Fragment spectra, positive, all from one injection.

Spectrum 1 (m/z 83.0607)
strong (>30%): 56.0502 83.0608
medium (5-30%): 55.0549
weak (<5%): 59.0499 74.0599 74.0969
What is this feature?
Not annotated. tR 13.4 min.

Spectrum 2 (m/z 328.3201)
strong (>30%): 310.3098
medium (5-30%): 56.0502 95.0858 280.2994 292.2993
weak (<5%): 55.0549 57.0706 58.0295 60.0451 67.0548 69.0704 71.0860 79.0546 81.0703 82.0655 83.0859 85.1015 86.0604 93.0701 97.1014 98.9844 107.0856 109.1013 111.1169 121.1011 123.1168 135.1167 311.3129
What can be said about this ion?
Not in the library, but it fragments like SPB 17:1;O2 offset by +42.0470 = +C3H6. Likely C20H41NO2, observed as [M+H]+. Likely change: C3H6 more (longer chain). Treat the relationship as a lead only. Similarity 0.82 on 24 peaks. tR 13.4 min.
Peaks:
- 55.0549 C4H7+
- 56.0502 C3H6N+
- 57.0706 C4H9+
- 58.0295 C2H4NO+
- 60.0451 C2H6NO+
- 67.0548 C5H7+
- 69.0704 C5H9+
- 71.0860 C5H11+
- 79.0546 C6H7+
- 81.0703 C6H9+
- 82.0655 C5H8N+
- 83.0859 C6H11+
- 85.1015 C6H13+
- 86.0604 C4H8NO+
- 93.0701 C7H9+
- 95.0858 C7H11+
- 97.1014 C7H13+
- 107.0856 C8H11+
- 109.1013 C8H13+
- 111.1169 C8H15+
- 121.1011 C9H13+
- 123.1168 C9H15+
- 135.1167 C10H15+
- 280.2994 C19H38N+ (loss of CH4O2)
- 292.2993 C20H38N+ (loss of 2 H2O)
- 310.3098 C20H40NO+ (loss of H2O)

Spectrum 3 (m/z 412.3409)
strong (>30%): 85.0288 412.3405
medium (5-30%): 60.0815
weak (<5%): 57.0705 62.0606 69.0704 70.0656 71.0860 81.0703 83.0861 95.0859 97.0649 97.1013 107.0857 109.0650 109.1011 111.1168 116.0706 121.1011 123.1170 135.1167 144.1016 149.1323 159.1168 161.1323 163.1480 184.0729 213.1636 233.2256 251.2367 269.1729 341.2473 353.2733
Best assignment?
Composition C24H46NO4+; not identified further. (p = 1.00). tR 13.4 min.
Peaks:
- 60.0815 C3H10N+
- 85.0288 C4H5O2+
- 412.3405 C24H46NO4+ (precursor)

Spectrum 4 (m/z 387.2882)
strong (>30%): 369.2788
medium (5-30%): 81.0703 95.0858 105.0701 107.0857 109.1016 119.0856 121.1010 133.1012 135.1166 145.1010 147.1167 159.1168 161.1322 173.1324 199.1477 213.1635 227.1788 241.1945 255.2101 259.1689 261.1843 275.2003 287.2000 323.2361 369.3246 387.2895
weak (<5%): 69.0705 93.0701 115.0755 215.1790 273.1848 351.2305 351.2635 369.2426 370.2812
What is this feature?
Composition C25H39O3+; not identified further. (p = 1.00). tR 13.4 min.
Peaks:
- 69.0705 C5H9+
- 81.0703 C6H9+
- 93.0701 C7H9+
- 95.0858 C7H11+
- 105.0701 C8H9+
- 107.0857 C8H11+
- 109.1016 C8H13+
- 115.0755 C6H11O2+
- 119.0856 C9H11+
- 121.1010 C9H13+
- 133.1012 C10H13+
- 135.1166 C10H15+
- 145.1010 C11H13+
- 147.1167 C11H15+
- 159.1168 C12H15+
- 161.1322 C12H17+
- 173.1324 C13H17+
- 199.1477 C15H19+
- 213.1635 C16H21+
- 215.1790 C16H23+
- 227.1788 C17H23+
- 241.1945 C18H25+
- 255.2101 C19H27+
- 259.1689 C17H23O2+
- 261.1843 C17H25O2+
- 273.1848 C18H25O2+
- 275.2003 C18H27O2+
- 287.2000 C19H27O2+
- 323.2361 C23H31O+ (loss of C2H8O2)
- 369.2788 C25H37O2+ (loss of H2O)
- 387.2895 C25H39O3+ (precursor)

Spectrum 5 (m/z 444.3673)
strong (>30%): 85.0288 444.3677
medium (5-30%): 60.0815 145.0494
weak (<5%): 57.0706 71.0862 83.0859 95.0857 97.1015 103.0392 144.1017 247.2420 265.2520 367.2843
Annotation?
acylcarnitine; CAR 18:0;O; C25H49NO5; [M+H]+. The places of the oxygens and of any double bond are not determined. tR 13.5 min.
Peaks:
- 60.0815 C3H10N+
- 85.0288 C4H5O2+
- 103.0392 C4H7O3+
- 145.0494 C6H9O4+
- 444.3677 C25H50NO5+ (precursor)

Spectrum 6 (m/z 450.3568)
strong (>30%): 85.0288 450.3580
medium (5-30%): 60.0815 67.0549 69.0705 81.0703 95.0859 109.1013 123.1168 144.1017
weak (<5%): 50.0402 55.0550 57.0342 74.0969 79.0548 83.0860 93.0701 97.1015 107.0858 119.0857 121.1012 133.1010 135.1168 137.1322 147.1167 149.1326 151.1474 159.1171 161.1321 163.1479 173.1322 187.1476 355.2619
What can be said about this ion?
CAR 20:3, C27H47NO4, [M+H]+; acylcarnitine by its class-specific fragments. tR 13.5 min.
Peaks:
- 60.0815 C3H10N+
- 67.0549 C5H7+
- 69.0705 C5H9+
- 81.0703 C6H9+
- 83.0860 C6H11+
- 85.0288 C4H5O2+
- 95.0859 C7H11+
- 109.1013 C8H13+
- 123.1168 C9H15+
- 144.1017 C7H14NO2+
- 450.3580 C27H48NO4+ (precursor)

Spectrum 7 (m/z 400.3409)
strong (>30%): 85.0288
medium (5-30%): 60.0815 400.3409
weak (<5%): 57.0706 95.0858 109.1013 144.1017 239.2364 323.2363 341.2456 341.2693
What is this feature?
Composition C23H46NO4+; not identified further. Class: Fatty Acyls. (p = 1.00). tR 13.5 min.
Peaks:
- 60.0815 C3H10N+
- 85.0288 C4H5O2+
- 400.3409 C23H46NO4+ (precursor)

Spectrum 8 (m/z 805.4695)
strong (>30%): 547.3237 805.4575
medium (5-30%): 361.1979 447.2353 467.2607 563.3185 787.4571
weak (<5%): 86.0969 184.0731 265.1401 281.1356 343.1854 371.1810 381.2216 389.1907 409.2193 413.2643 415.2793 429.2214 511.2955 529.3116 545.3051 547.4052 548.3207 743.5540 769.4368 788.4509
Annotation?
Ion C42H70NaO13+, likely [M+Na]+ of C42H70O13; structure open. (p = 0.98). tR 13.5 min.
Peaks:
- 265.1401 C13H22NaO4+
- 281.1356 C13H22NaO5+
- 361.1979 C19H30NaO5+
- 409.2193 C20H34NaO7+
- 429.2214 C32H29O+
- 447.2353 C23H36NaO7+
- 467.2607 C23H40NaO8+
- 547.3237 C29H48NaO8+
- 563.3185 C29H48NaO9+

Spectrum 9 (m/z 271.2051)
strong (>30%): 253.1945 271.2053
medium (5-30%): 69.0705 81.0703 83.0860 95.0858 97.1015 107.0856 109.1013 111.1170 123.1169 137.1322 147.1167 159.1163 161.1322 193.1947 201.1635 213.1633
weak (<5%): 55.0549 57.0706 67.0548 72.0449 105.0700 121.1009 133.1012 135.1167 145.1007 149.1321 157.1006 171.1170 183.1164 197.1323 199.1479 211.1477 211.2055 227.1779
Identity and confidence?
Composition C19H27O+; not identified further. May be an in-source fragment. (p = 1.00). tR 13.5 min.
Peaks:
- 55.0549 C4H7+
- 57.0706 C4H9+
- 67.0548 C5H7+
- 69.0705 C5H9+
- 81.0703 C6H9+
- 83.0860 C6H11+
- 95.0858 C7H11+
- 97.1015 C7H13+
- 105.0700 C8H9+
- 107.0856 C8H11+
- 109.1013 C8H13+
- 111.1170 C8H15+
- 121.1009 C9H13+
- 123.1169 C9H15+
- 133.1012 C10H13+
- 135.1167 C10H15+
- 137.1322 C10H17+
- 145.1007 C11H13+
- 147.1167 C11H15+
- 149.1321 C11H17+
- 157.1006 C12H13+
- 159.1163 C12H15+
- 161.1322 C12H17+
- 171.1170 C13H15+
- 183.1164 C14H15+ (loss of C5H12O)
- 197.1323 C15H17+ (loss of C4H10O)
- 199.1479 C15H19+ (loss of C4H8O)
- 201.1635 C15H21+ (loss of C4H6O)
- 211.1477 C16H19+ (loss of C3H8O)
- 213.1633 C16H21+ (loss of C3H6O)
- 253.1945 C19H25+ (loss of H2O)
- 271.2053 C19H27O+ (precursor)

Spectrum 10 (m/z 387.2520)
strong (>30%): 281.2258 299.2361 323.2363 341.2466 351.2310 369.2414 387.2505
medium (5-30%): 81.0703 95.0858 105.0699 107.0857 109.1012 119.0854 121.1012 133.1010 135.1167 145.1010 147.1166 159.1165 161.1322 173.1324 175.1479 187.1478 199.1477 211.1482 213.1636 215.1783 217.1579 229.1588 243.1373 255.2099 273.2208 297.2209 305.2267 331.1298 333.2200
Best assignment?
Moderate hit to Bufalin, CC12CCC(O)CC1CCC1C2CCC2(C)C(c3ccc(=O)oc3)CCC12O; C24H34O4 as [M+H]+. The formula is firmer than the structure. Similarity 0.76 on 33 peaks. tR 13.5 min.
Peaks:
- 81.0703 C6H9+
- 95.0858 C7H11+
- 105.0699 C8H9+
- 107.0857 C8H11+
- 109.1012 C8H13+
- 119.0854 C9H11+
- 121.1012 C9H13+
- 133.1010 C10H13+
- 135.1167 C10H15+
- 145.1010 C11H13+
- 147.1166 C11H15+
- 159.1165 C12H15+
- 161.1322 C12H17+
- 173.1324 C13H17+
- 175.1479 C13H19+
- 187.1478 C14H19+
- 199.1477 C15H19+
- 213.1636 C16H21+
- 243.1373 C16H19O2+
- 255.2099 C19H27+
- 305.2267 C23H29+ (loss of CH6O4)
- 323.2363 C23H31O+ (loss of CH2O2 + H2O)
- 351.2310 C24H31O2+ (loss of 2 H2O)
- 369.2414 C24H33O3+ (loss of H2O)
- 387.2505 C24H35O4+ (precursor)

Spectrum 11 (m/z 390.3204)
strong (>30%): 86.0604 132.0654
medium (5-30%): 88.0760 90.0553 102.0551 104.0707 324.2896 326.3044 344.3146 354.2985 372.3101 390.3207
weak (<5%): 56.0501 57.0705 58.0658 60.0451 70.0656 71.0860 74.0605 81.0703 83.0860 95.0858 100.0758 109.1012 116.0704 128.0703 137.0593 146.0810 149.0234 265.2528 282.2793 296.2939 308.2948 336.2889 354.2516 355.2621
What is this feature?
Ion C21H44NO5+, likely [M+H]+ of C21H43NO5; structure open. (p = 0.99). tR 13.5 min.
Peaks:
- 58.0658 C3H8N+
- 86.0604 C4H8NO+
- 88.0760 C4H10NO+
- 90.0553 C3H8NO2+
- 102.0551 C4H8NO2+
- 104.0707 C4H10NO2+
- 132.0654 C5H10NO3+
- 308.2948 C20H38NO+ (loss of CH6O4)
- 324.2896 C20H38NO2+ (loss of CH6O3)
- 326.3044 C20H40NO2+ (loss of CH2O2 + H2O)
- 372.3101 C21H42NO4+ (loss of H2O)
- 390.3207 C21H44NO5+ (precursor)
Ranked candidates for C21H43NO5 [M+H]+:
- CCCCCCCCCCCCCCC(O)C(O)C(CO)NC(C)C(=O)O (in silico): 18%
- something else: 82%

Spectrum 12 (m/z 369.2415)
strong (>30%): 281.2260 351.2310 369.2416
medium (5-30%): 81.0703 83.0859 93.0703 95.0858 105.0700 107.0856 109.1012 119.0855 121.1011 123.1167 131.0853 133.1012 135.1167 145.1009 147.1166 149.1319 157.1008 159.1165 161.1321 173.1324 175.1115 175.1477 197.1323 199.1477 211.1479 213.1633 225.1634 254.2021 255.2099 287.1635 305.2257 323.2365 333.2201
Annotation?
Level 3: related to the [M+H-2H2O]+ ion of Muricholic acid, CC(CCC(=O)O)C1CCC2C3C(O)C(O)C4CC(O)CCC4(C)C3CCC12C, with -H4 (-4.0313 Da). That gives C24H33O3+. The formula is firmer than the structure. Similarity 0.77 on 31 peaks. Possibly an in-source product of scan 10. tR 13.5 min.
Peaks:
- 81.0703 C6H9+
- 83.0859 C6H11+
- 93.0703 C7H9+
- 95.0858 C7H11+
- 105.0700 C8H9+
- 107.0856 C8H11+
- 109.1012 C8H13+
- 119.0855 C9H11+
- 121.1011 C9H13+
- 131.0853 C10H11+
- 133.1012 C10H13+
- 135.1167 C10H15+
- 145.1009 C11H13+
- 147.1166 C11H15+
- 149.1319 C11H17+
- 157.1008 C12H13+
- 159.1165 C12H15+
- 161.1321 C12H17+
- 173.1324 C13H17+
- 175.1115 C12H15O+
- 175.1477 C13H19+
- 199.1477 C15H19+
- 211.1479 C16H19+
- 213.1633 C16H21+
- 254.2021 C19H26+•
- 255.2099 C19H27+
- 351.2310 C24H31O2+ (loss of H2O)
- 369.2416 C24H33O3+ (precursor)

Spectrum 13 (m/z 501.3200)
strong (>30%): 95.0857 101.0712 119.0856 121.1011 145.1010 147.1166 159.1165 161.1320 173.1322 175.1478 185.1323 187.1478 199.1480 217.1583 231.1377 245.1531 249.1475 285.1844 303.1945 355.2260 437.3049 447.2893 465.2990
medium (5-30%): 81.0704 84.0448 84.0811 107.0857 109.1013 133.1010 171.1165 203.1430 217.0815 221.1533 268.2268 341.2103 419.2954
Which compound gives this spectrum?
Level 4: C30H45O6+. tR 13.5 min.
Peaks:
- 81.0704 C6H9+
- 95.0857 C7H11+
- 107.0857 C8H11+
- 109.1013 C8H13+
- 119.0856 C9H11+
- 121.1011 C9H13+
- 133.1010 C10H13+
- 145.1010 C11H13+
- 147.1166 C11H15+
- 159.1165 C12H15+
- 161.1320 C12H17+
- 171.1165 C13H15+
- 173.1322 C13H17+
- 175.1478 C13H19+
- 185.1323 C14H17+
- 187.1478 C14H19+
- 199.1480 C15H19+
- 203.1430 C14H19O+
- 217.1583 C15H21O+
- 221.1533 C14H21O2+
- 231.1377 C15H19O2+
- 245.1531 C16H21O2+
- 285.1844 C19H25O2+
- 303.1945 C19H27O3+
- 341.2103 C22H29O3+
- 355.2260 C23H31O3+
- 419.2954 C29H39O2+ (loss of CH6O4)
- 437.3049 C29H41O3+ (loss of CH2O2 + H2O)
- 447.2893 C30H39O3+ (loss of 3 H2O)
- 465.2990 C30H41O4+ (loss of 2 H2O)

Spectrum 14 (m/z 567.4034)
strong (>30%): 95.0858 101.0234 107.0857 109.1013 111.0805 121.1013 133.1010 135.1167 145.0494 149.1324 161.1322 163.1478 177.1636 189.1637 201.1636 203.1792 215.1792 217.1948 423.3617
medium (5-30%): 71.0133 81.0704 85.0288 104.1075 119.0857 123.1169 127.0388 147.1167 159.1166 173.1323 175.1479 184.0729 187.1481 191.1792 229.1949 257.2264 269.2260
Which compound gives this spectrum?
Composition C36H55O5+; not identified further. Class: Prenol lipids. (p = 0.97). tR 13.5 min.
Peaks:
- 71.0133 C3H3O2+
- 81.0704 C6H9+
- 85.0288 C4H5O2+
- 95.0858 C7H11+
- 101.0234 C4H5O3+
- 107.0857 C8H11+
- 109.1013 C8H13+
- 111.0805 C7H11O+
- 119.0857 C9H11+
- 121.1013 C9H13+
- 123.1169 C9H15+
- 127.0388 C6H7O3+
- 133.1010 C10H13+
- 135.1167 C10H15+
- 145.0494 C6H9O4+
- 147.1167 C11H15+
- 149.1324 C11H17+
- 159.1166 C12H15+
- 161.1322 C12H17+
- 163.1478 C12H19+
- 173.1323 C13H17+
- 175.1479 C13H19+
- 177.1636 C13H21+
- 184.0729 C9H12O4+•
- 187.1481 C14H19+
- 189.1637 C14H21+
- 191.1792 C14H23+
- 201.1636 C15H21+
- 203.1792 C15H23+
- 215.1792 C16H23+
- 217.1948 C16H25+
- 229.1949 C17H25+
- 257.2264 C19H29+
- 269.2260 C20H29+
- 423.3617 C30H47O+

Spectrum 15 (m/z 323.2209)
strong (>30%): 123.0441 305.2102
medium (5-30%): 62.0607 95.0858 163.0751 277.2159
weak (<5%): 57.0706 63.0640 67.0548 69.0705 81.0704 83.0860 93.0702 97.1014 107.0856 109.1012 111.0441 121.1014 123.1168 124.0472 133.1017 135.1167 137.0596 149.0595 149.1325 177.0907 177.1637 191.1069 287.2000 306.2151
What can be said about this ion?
Composition C19H31O4+; not identified further. (p = 1.00). tR 13.6 min.
Peaks:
- 81.0704 C6H9+
- 95.0858 C7H11+
- 123.0441 C7H7O2+
- 163.0751 C10H11O2+
- 277.2159 C18H29O2+ (loss of CH2O2)
- 305.2102 C19H29O3+ (loss of H2O)

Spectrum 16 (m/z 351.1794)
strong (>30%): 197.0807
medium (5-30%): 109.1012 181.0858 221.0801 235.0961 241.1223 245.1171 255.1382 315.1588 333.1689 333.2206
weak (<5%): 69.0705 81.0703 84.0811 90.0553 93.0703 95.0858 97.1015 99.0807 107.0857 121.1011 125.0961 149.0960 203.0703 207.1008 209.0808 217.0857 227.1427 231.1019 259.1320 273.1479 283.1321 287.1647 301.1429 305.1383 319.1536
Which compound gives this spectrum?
Ion C19H27O6+, likely [M+H]+ of C19H26O6; structure open. (p = 0.80). tR 13.6 min.
Peaks:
- 95.0858 C7H11+
- 97.1015 C7H13+
- 109.1012 C8H13+
- 181.0858 C10H13O3+
- 197.0807 C10H13O4+
- 209.0808 C11H13O4+
- 221.0801 C12H13O4+
- 235.0961 C13H15O4+
- 241.1223 C16H17O2+
- 245.1171 C15H17O3+
- 255.1382 C17H19O2+ (loss of C2H8O4)
- 273.1479 C17H21O3+ (loss of C2H6O3)
- 301.1429 C18H21O4+ (loss of CH6O2)
- 315.1588 C19H23O4+ (loss of 2 H2O)
- 333.1689 C19H25O5+ (loss of H2O)

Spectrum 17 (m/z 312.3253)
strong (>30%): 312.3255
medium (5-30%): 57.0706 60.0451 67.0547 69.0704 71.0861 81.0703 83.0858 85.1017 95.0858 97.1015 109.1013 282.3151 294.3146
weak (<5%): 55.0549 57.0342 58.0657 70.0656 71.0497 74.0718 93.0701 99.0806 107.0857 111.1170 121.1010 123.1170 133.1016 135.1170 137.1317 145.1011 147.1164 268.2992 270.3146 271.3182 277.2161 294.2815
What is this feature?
Composition C20H42NO+; not identified further. (p = 1.00). tR 13.6 min.
Peaks:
- 55.0549 C4H7+
- 57.0706 C4H9+
- 58.0657 C3H8N+
- 60.0451 C2H6NO+
- 67.0547 C5H7+
- 69.0704 C5H9+
- 70.0656 C4H8N+
- 71.0497 C4H7O+
- 71.0861 C5H11+
- 81.0703 C6H9+
- 83.0858 C6H11+
- 85.1017 C6H13+
- 93.0701 C7H9+
- 95.0858 C7H11+
- 97.1015 C7H13+
- 99.0806 C6H11O+
- 107.0857 C8H11+
- 109.1013 C8H13+
- 111.1170 C8H15+
- 121.1010 C9H13+
- 123.1170 C9H15+
- 135.1170 C10H15+
- 137.1317 C10H17+
- 268.2992 C18H38N+ (loss of C2H4O)
- 270.3146 C18H40N+ (loss of C2H2O)
- 282.3151 C19H40N+ (loss of CH2O)
- 294.3146 C20H40N+ (loss of H2O)
- 312.3255 C20H42NO+ (precursor)

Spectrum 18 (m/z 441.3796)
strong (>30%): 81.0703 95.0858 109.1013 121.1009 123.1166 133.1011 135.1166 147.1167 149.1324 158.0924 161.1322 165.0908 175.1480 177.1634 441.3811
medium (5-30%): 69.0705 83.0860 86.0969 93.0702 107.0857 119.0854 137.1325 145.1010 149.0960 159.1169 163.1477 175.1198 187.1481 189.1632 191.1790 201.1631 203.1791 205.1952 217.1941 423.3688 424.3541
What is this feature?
Formula only (level 4): C24H48N4O3, [M+H]+. tR 13.6 min.
Peaks:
- 69.0705 C5H9+
- 81.0703 C6H9+
- 83.0860 C6H11+
- 86.0969 C5H12N+
- 93.0702 C7H9+
- 95.0858 C7H11+
- 107.0857 C8H11+
- 109.1013 C8H13+
- 119.0854 C9H11+
- 121.1009 C9H13+
- 123.1166 C9H15+
- 133.1011 C10H13+
- 135.1166 C10H15+
- 137.1325 C10H17+
- 145.1010 C11H13+
- 147.1167 C11H15+
- 149.0960 C10H13O+
- 149.1324 C11H17+
- 158.0924 C6H12N3O2+
- 159.1169 C12H15+
- 161.1322 C12H17+
- 163.1477 C12H19+
- 165.0908 C10H13O2+
- 175.1198 C6H15N4O2+
- 175.1480 C13H19+
- 177.1634 C13H21+
- 187.1481 C14H19+
- 189.1632 C14H21+
- 191.1790 C14H23+
- 201.1631 C15H21+
- 203.1791 C15H23+
- 205.1952 C15H25+
- 217.1941 C16H25+
- 423.3688 C24H47N4O2+ (loss of H2O)
- 424.3541 C24H46N3O3+ (loss of NH3)
- 441.3811 C24H49N4O3+ (precursor)

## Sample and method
Organism or sample type: Mus musculus
Run details: treatment: high-fat diet
Dataset: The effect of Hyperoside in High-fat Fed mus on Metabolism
